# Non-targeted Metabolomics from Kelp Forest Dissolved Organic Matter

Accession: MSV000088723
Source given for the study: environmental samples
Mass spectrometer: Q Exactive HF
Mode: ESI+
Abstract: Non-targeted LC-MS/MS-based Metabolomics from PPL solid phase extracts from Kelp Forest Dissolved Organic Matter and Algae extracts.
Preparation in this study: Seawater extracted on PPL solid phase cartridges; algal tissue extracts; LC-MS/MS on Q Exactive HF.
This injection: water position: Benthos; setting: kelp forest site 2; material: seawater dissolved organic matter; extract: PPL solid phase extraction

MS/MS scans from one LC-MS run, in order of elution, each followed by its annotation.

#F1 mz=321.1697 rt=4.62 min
107.0862 / 62 <C8H11+>
119.0857 / 55 <C9H11+>
135.0809 / 49 <C9H11O+>
145.1013 / 61 <C11H13+>
157.1012 / 55 <C12H13+>
159.0806 / 50 <C11H11O+>
159.1174 / 60 <C12H15+>
161.0956 / 50 <C11H13O+>
171.1171 / 57 <C13H15+>
173.0966 / 79 <C12H13O+>
187.1118 / 69 <C13H15O+>
201.0911 / 58 <C13H13O2+>
201.1273 / 65 <C14H17O+>
215.1071 / 100 <C14H15O2+>
229.1227 / 95 <C15H17O2+ (C3H8O3 lost)>
233.1180 / 50 <C14H17O3+ (C4H8O2 lost)>
257.1173 / 80 <C16H17O3+ (C2H8O2 lost)>
257.1534 / 59 <C17H21O2+ (CH2O2 + H2O lost)>
275.1282 / 82 <C16H19O4+ (C2H6O lost)>
275.1646 / 49 <C17H23O3+ (CH2O2 lost)>
303.1255 / 50
321.1715 / 67 <precursor>
Annotation: C18H25O5+; most likely C18H24O5 as [M+H]+. No structure assigned. Estimated probability 0.81.

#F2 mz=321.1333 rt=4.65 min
119.0859 / 47 <C9H11+>
135.0811 / 38 <C9H11O+>
145.1011 / 51 <C11H13+>
157.1013 / 44 <C12H13+>
159.1170 / 44 <C12H15+>
161.0961 / 35 <C11H13O+>
171.1167 / 43 <C13H15+>
173.0963 / 56 <C12H13O+>
183.1167 / 38 <C14H15+>
187.1118 / 56 <C13H15O+>
201.1278 / 51 <C14H17O+>
215.1069 / 67 <C14H15O2+>
229.1225 / 70 <C15H17O2+ (C2H4O4 lost)>
233.1165 / 34
257.1187 / 58 <C16H17O3+ (CH2O2 + H2O lost)>
257.1498 / 49
261.1126 / 34 <C15H17O4+ (C2H4O2 lost)>
275.1282 / 74 <C16H19O4+ (CH2O2 lost)>
275.1646 / 38
303.1235 / 60 <C17H19O5+ (H2O lost)>
303.1595 / 42
321.1339 / 100 <precursor>
Annotation: C17H21O6+; most likely C17H20O6 as [M+H]+. No structure assigned. Estimated probability 0.85.

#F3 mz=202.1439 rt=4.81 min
55.0549 / 15 <C4H7+>
67.0549 / 8 <C5H7+>
69.0340 / 5 <C4H5O+>
69.0705 / 3
79.0547 / 9 <C6H7+>
81.0705 / 4 <C6H9+>
83.0861 / 26 <C6H11+>
86.0604 / 3
93.0702 / 6 <C7H9+>
97.1017 / 59 <C7H13+>
100.1126 / 2
107.0860 / 36 <C8H11+ (C2H9NO3 lost)>
109.1013 / 3
124.1124 / 13 <C8H14N+ (C2H6O3 lost)>
125.0964 / 66 <C8H13O+ (C2H7NO2 lost)>
135.0807 / 29 <C9H11O+ (CH9NO2 lost)>
142.1228 / 19 <C8H16NO+ (C2H4O2 lost)>
152.1068 / 6 <C9H14NO+ (CH6O2 lost)>
153.0910 / 24 <C9H13O2+ (CH7NO lost)>
157.1217 / 3
170.1177 / 100 <C9H16NO2+ (CH4O lost)>
171.1014 / 4 <C9H15O3+ (CH5N lost)>
Annotation: C10H20NO3+; most likely C10H19NO3 as [M+H]+. No structure assigned. Estimated probability 0.99.
Candidates for C10H19NO3 [M+H]+, with the chance of each: 0.42 methyl 9-amino-9-oxononanoate, COC(=O)CCCCCCCC(N)=O; 0.03 10-amino-10-oxodecanoic acid, NC(=O)CCCCCCCCC(=O)O; 0.03 8-amino-3,6-dimethyl-8-oxooctanoic acid, CC(CCC(C)CC(=O)O)CC(N)=O; 0.52 other
